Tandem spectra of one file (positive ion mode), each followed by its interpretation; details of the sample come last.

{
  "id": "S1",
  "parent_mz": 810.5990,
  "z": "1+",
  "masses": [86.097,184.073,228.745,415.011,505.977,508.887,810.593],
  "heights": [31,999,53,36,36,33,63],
  "ann": ["","C5H15NO4P+","","","","","precursor"]
}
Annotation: phosphatidylcholine; PC 38:4; C46H84NO8P; [M+H]+. tR 0.5 min. Energy setting: 25.

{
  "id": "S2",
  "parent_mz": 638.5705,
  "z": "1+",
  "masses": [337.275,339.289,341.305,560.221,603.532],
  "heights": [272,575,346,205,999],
  "ann": ["C21H37O3+","C21H39O3+","C21H41O3+","",""]
}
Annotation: Fragments are those of a diacylglycerol. Mass fits DG 36:2, C39H72O5, as [M+NH4]+. tR 0.5 min. Energy setting: 25.

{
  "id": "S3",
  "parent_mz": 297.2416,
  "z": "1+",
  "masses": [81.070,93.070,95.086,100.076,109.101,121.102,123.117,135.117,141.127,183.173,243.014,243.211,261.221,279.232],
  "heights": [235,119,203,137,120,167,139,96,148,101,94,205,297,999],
  "ann": ["C6H9+","C7H9+","C7H11+","","C8H13+","C9H13+","C9H15+","C10H15+","C9H17O+","","","C18H27+ (loss of 3 H2O)","C18H29O+ (loss of 2 H2O)","C18H31O2+ (loss of H2O)"]
}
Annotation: The ion is C18H33O3+. tR 0.6 min. Energy setting: 25.

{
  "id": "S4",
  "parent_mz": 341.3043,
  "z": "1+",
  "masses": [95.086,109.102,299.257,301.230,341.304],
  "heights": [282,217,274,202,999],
  "ann": ["C7H11+","C8H13+","","","precursor"]
}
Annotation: The ion is C21H41O3+. May be an in-source fragment. tR 0.6 min. Energy setting: 25.

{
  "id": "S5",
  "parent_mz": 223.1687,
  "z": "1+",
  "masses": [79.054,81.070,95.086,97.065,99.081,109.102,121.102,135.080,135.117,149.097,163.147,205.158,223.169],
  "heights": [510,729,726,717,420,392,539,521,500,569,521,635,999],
  "ann": ["C6H7+","C6H9+","C7H11+","C6H9O+","C6H11O+","","C9H13+","","C10H15+ (loss of C4H8O2)","C10H13O+ (loss of C4H10O)","C12H19+ (loss of C2H4O2)","C14H21O+ (loss of H2O)","precursor"]
}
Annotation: The ion is C14H23O2+. tR 0.6 min. Energy setting: 25.

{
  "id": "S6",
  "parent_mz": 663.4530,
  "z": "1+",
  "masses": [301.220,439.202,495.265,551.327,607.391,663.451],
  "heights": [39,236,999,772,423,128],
  "ann": ["","C26H32O4P+","C30H40O4P+","C34H48O4P+","C38H56O4P+ (loss of C4H8)","precursor"]
}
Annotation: C42H63O4P, seen as [M+H]+. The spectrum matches Tris(2,4-di-tert-butylphenyl)phosphate, CC(C)(C)c1ccc(OP(=O)(Oc2ccc(C(C)(C)C)cc2C(C)(C)C)Oc2ccc(C(C)(C)C)cc2C(C)(C)C)c(C(C)(C)C)c1 (MSI level 2). tR 0.6 min. Energy setting: 25.

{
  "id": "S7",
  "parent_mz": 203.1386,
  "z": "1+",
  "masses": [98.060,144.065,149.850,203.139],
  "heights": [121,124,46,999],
  "ann": ["C5H8NO+","C6H10NO3+ (loss of C3H9N)","","precursor"]
}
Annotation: The ion is C9H19N2O3+. tR 0.6 min. Energy setting: 25.

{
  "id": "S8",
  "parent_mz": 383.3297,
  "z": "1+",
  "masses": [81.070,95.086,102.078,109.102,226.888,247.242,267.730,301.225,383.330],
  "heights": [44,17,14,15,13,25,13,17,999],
  "ann": ["C6H9+","C7H11+","","C8H13+","","C18H31+","","","precursor"]
}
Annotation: The ion is C27H43O+. Class: Steroids and steroid derivatives. tR 0.7 min. Energy setting: 25.
Possible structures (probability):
- 3,5-cholestadien-7-one, CC(C)CCCC(C)C1CCC2C3C(=O)C=C4C=CCCC4(C)C3CCC12C as [M+H]+ (29%)
- 7-Oxocholesterol, CC(C)CCCC(C)C1CCC2C3C(=O)C=C4CC(O)CCC4(C)C3CCC12C as [M+H-H2O]+ (13%)
- CC(C)CCCC(C)C1CCC2C3C(C=O)=C4C=CCCC4(C)C3CCC12C as [M+H]+ (7%)
- CC1=C(C#CC2=CCCC3(C)C2CCC3C(C)CCCC(C)C)CC(O)CC1 as [M+H]+ (5%)
- CC(C)CCCC(C)C1CCC2C3CC(=O)C4=CC=CCC4(C)C3CCC12C as [M+H]+ (3%)
- not listed (43%)

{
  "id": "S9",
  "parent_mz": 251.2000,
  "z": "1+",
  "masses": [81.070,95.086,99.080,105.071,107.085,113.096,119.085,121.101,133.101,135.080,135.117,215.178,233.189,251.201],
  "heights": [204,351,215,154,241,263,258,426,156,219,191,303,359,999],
  "ann": ["C6H9+","C7H11+","C6H11O+","C8H9+","C8H11+","C7H13O+","C9H11+","C9H13+","C10H13+","C9H11O+","C10H15+","","C16H25O+ (loss of H2O)","precursor"]
}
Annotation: The ion is C16H27O2+. tR 0.7 min. Energy setting: 25.

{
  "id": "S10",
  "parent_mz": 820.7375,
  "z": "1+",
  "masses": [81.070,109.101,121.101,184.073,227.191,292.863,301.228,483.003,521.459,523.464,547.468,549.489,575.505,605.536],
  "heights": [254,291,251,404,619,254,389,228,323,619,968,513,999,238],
  "ann": ["C6H9+","C8H13+","C9H13+","","","","","","C33H61O4+","","","C35H65O4+","C37H67O4+",""]
}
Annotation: Level 3: TG 48:2 | C51H94O6 | [M+NH4]+. tR 0.7 min. Energy setting: 25.

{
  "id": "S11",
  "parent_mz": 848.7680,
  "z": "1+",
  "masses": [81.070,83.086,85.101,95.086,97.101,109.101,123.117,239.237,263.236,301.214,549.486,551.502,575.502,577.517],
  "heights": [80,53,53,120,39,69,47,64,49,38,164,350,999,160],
  "ann": ["C6H9+","C6H11+","C6H13+","C7H11+","","C8H13+","C9H15+","C16H31O+","","","","C35H67O4+","C37H67O4+",""]
}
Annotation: Lipid: TG 50:2 (C53H98O6, [M+NH4]+). tR 0.7 min. Energy setting: 25.

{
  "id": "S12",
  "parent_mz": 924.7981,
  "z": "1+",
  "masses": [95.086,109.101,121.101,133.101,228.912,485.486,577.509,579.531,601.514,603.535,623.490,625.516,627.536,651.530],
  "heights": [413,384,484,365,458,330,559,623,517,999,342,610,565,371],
  "ann": ["C7H11+","C8H13+","C9H13+","C10H13+","","","C36H67NO4+•","","","C39H71O4+","C40H65NO4+•","","C41H71O4+",""]
}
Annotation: The ion is C59H106NO6+. tR 0.7 min. Energy setting: 25.

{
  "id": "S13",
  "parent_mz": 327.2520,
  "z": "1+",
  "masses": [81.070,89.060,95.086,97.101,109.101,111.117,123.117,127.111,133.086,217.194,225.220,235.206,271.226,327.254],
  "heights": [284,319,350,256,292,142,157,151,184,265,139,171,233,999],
  "ann": ["C6H9+","","C7H11+","C7H13+","C8H13+","C8H15+","C9H15+","C8H15O+","","","","C16H27O+ (loss of C3H8O3)","","precursor"]
}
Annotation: The ion is C19H35O4+. tR 0.7 min. Energy setting: 25.

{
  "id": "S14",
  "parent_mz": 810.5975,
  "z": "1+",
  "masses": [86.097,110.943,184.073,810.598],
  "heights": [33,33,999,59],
  "ann": ["","","C5H15NO4P+","precursor"]
}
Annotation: Fragments are those of a phosphatidylcholine. Mass fits PC 38:4, C46H84NO8P, as [M+H]+. tR 0.7 min. Energy setting: 25.

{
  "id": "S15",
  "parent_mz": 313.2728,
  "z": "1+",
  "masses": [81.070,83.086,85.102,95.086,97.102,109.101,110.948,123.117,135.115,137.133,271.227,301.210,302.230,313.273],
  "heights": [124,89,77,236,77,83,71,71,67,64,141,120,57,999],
  "ann": ["C6H9+","C6H11+","C6H13+","C7H11+","C7H13+","C8H13+","","C9H15+","","C10H17+","C16H31O3+ (loss of C3H6)","","","precursor"]
}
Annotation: The ion is C19H37O3+. May be an in-source fragment. tR 0.7 min. Energy setting: 25.

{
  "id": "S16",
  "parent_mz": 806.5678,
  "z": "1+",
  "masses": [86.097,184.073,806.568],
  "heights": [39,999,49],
  "ann": ["","C5H15NO4P+","precursor"]
}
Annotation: Lipid: PC 38:6 (C46H80NO8P, [M+H]+). tR 0.7 min. Energy setting: 25.

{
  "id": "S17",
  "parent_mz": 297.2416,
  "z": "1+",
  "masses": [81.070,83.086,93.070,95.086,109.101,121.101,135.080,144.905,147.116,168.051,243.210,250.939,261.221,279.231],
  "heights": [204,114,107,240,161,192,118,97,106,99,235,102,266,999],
  "ann": ["C6H9+","C6H11+","C7H9+","C7H11+","C8H13+","C9H13+","C9H11O+","","","","","","C18H29O+ (loss of 2 H2O)","C18H31O2+ (loss of H2O)"]
}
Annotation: The ion is C18H33O3+. tR 0.7 min. Energy setting: 25.

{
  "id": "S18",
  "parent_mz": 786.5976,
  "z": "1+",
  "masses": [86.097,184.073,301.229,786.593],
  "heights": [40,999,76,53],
  "ann": ["C5H12N+","C5H15NO4P+","","precursor"]
}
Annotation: [M+H]+ of PC 36:2, C44H84NO8P (rule-based lipid annotation). tR 0.7 min. Energy setting: 25.

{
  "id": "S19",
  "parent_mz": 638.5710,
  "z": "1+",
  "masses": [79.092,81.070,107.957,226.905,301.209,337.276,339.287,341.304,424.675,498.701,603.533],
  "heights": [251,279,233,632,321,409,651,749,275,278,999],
  "ann": ["","C6H9+","","","","C21H37O3+","","C21H41O3+","","",""]
}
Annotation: Level 3: DG 18:0_18:2 | C39H72O5 | [M+NH4]+. tR 0.7 min. Energy setting: 25.

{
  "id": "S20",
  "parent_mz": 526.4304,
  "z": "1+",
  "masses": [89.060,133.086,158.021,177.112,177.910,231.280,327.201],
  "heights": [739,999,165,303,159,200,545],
  "ann": ["","","","","","","C14H31O8+"]
}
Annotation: C27H60NO8+; most likely C27H56O8 as [M+NH4]+. No structure assigned. Class: Organooxygen compounds. tR 0.7 min. Energy setting: 25.
Possible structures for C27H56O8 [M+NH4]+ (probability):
- CCCCCCCCCCCCCOCCOCCOCCOCCOCCOCCOCCO (19%)
- CCCCCCCCCCCC(C)OCCOCCOCCOCCOCCOCCOCCO (in silico) (10%)
- not listed (71%)

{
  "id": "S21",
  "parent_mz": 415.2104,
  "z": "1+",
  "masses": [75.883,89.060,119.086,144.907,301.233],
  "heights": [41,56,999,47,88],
  "ann": ["","","C9H11+","",""]
}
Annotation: The ion is C24H31O6+. tR 0.7 min. Energy setting: 25.
Possible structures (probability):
- Schizandrin, COc1cc2c(c(OC)c1OC)-c1c(cc(OC)c(OC)c1OC)CC(C)(O)C(C)C2 as [M+H-H2O]+ (30%)
- Dimethyldibenzylidene sorbitol, Cc1ccc(C2OC3COC(c4ccc(C)c(C)c4)OC3C(C(O)CO)O2)cc1C as [M+H]+ (11%)
- CCc1ccc(C2OC3COC(c4ccc(CC)cc4)OC3C(C(O)CO)O2)cc1 as [M+H]+ (5%)
- not listed (54%)

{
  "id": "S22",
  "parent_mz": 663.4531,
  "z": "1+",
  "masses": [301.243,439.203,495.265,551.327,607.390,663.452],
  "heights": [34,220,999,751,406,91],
  "ann": ["","C26H32O4P+","C30H40O4P+","C34H48O4P+","C38H56O4P+ (loss of C4H8)","precursor"]
}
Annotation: Tris(2,4-di-tert-butylphenyl)phosphate, C42H63O4P, [M+H]+, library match (level 2). SMILES CC(C)(C)c1ccc(OP(=O)(Oc2ccc(C(C)(C)C)cc2C(C)(C)C)Oc2ccc(C(C)(C)C)cc2C(C)(C)C)c(C(C)(C)C)c1. tR 0.7 min. Energy setting: 25.

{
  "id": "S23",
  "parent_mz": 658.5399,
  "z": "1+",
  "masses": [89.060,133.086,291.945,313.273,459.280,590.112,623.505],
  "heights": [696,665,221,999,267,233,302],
  "ann": ["","","","C19H37O3+","","","C41H67O4+ (loss of H2O + NH3)"]
}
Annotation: C41H72NO5+; most likely C41H68O5 as [M+NH4]+. No structure assigned. Class: Glycerolipids. tR 0.8 min. Energy setting: 25.

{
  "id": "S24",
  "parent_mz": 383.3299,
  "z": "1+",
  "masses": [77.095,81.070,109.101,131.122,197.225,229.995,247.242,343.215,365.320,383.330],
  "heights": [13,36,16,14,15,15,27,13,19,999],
  "ann": ["","C6H9+","C8H13+","","","","C18H31+","","C27H41+ (loss of H2O)","precursor"]
}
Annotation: The ion is C27H43O+. Class: Steroids and steroid derivatives. tR 0.8 min. Energy setting: 25.
Possible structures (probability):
- 7-Oxocholesterol, CC(C)CCCC(C)C1CCC2C3C(=O)C=C4CC(O)CCC4(C)C3CCC12C as [M+H-H2O]+ (30%)
- alfacalcidol, C=C1C(=CC=C2CCCC3(C)C2CCC3C(C)CCCC(C)C)CC(O)CC1O as [M+H-H2O]+ (9%)
- CC(C)CCCC(C)C1CCC2C3C(C=O)=C4C=CCCC4(C)C3CCC12C as [M+H]+ (8%)
- CC(C)CCCC(C)C1CCC2C3=CC=C4CC(O)CCC4(C)C3=CCC21C as [M+H]+ (7%)
- CC(C)CCCC(C)C1CCC2C3CC(=O)C4=CC=CCC4(C)C3CCC12C as [M+H]+ (6%)
- not listed (40%)

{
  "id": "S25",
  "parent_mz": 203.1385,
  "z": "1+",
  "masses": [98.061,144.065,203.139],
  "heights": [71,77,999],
  "ann": ["C5H8NO+","C6H10NO3+ (loss of C3H9N)","precursor"]
}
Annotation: The ion is C9H19N2O3+. tR 0.8 min. Energy setting: 25.

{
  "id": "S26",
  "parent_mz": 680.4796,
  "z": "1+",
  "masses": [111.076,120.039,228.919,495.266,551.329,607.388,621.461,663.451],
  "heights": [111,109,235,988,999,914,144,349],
  "ann": ["","","","C30H40O4P+","C34H48O4P+","","",""]
}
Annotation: The ion is C42H67NO4P+. This ion alone may not settle the call. tR 0.8 min. Energy setting: 25.

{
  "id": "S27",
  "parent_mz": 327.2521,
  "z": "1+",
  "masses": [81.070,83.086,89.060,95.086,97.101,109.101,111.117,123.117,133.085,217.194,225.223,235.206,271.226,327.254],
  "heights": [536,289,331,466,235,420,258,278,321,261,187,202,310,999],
  "ann": ["C6H9+","C6H11+","","C7H11+","C7H13+","C8H13+","C8H15+","C9H15+","","","C15H29O+","C16H27O+ (loss of C3H8O3)","","precursor"]
}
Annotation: The ion is C19H35O4+. tR 0.8 min. Energy setting: 25.

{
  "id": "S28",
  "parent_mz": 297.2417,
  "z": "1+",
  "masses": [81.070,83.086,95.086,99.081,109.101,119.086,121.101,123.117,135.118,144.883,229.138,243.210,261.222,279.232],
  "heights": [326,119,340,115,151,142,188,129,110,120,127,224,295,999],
  "ann": ["C6H9+","C6H11+","C7H11+","C6H11O+","C8H13+","C9H11+","C9H13+","C9H15+","C10H15+","","","C18H27+ (loss of 3 H2O)","C18H29O+ (loss of 2 H2O)","C18H31O2+ (loss of H2O)"]
}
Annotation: The ion is C18H33O3+. tR 0.8 min. Energy setting: 25.

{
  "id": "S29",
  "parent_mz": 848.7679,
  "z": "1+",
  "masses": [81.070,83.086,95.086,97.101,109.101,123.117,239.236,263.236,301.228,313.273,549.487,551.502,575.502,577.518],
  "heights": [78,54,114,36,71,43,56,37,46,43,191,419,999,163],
  "ann": ["C6H9+","C6H11+","C7H11+","","C8H13+","C9H15+","C16H31O+","","","C19H37O3+","C35H65O4+","C35H67O4+","C37H67O4+","C37H69O4+"]
}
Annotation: Lipid: TG 50:2 (C53H98O6, [M+NH4]+). tR 0.8 min. Energy setting: 25.

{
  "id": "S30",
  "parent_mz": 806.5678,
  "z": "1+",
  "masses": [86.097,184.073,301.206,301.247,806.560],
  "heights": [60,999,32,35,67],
  "ann": ["C5H12N+","C5H15NO4P+","","",""]
}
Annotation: Level 3: PC 38:6 | C46H80NO8P | [M+H]+. Only the total of carbons and double bonds is known. tR 0.8 min. Energy setting: 25.

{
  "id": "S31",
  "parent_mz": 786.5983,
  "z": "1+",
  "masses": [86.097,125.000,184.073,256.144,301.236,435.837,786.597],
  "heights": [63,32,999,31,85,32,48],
  "ann": ["C5H12N+","","C5H15NO4P+","","","","precursor"]
}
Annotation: [M+H]+ of PC 36:2, C44H84NO8P (rule-based lipid annotation). tR 0.8 min. Energy setting: 25.

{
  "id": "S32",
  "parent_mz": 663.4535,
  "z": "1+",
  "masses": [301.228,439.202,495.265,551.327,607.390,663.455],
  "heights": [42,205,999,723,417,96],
  "ann": ["","","C30H40O4P+","C34H48O4P+","C38H56O4P+ (loss of C4H8)","precursor"]
}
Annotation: C42H63O4P, seen as [M+H]+. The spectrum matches Tris(2,4-di-tert-butylphenyl)phosphate, CC(C)(C)c1ccc(OP(=O)(Oc2ccc(C(C)(C)C)cc2C(C)(C)C)Oc2ccc(C(C)(C)C)cc2C(C)(C)C)c(C(C)(C)C)c1 (MSI level 2). tR 0.9 min. Energy setting: 25.

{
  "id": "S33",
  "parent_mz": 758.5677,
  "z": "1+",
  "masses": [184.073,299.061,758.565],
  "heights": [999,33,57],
  "ann": ["C5H15NO4P+","","precursor"]
}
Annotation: Fragments are those of a phosphatidylcholine. Mass fits PC 34:2, C42H80NO8P, as [M+H]+. tR 0.9 min. Energy setting: 25.

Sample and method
MS platform: Thermo Q Exactive Plus Orbitrap
Run type: pooled QC
Method: positive mode, reversed phase C18
This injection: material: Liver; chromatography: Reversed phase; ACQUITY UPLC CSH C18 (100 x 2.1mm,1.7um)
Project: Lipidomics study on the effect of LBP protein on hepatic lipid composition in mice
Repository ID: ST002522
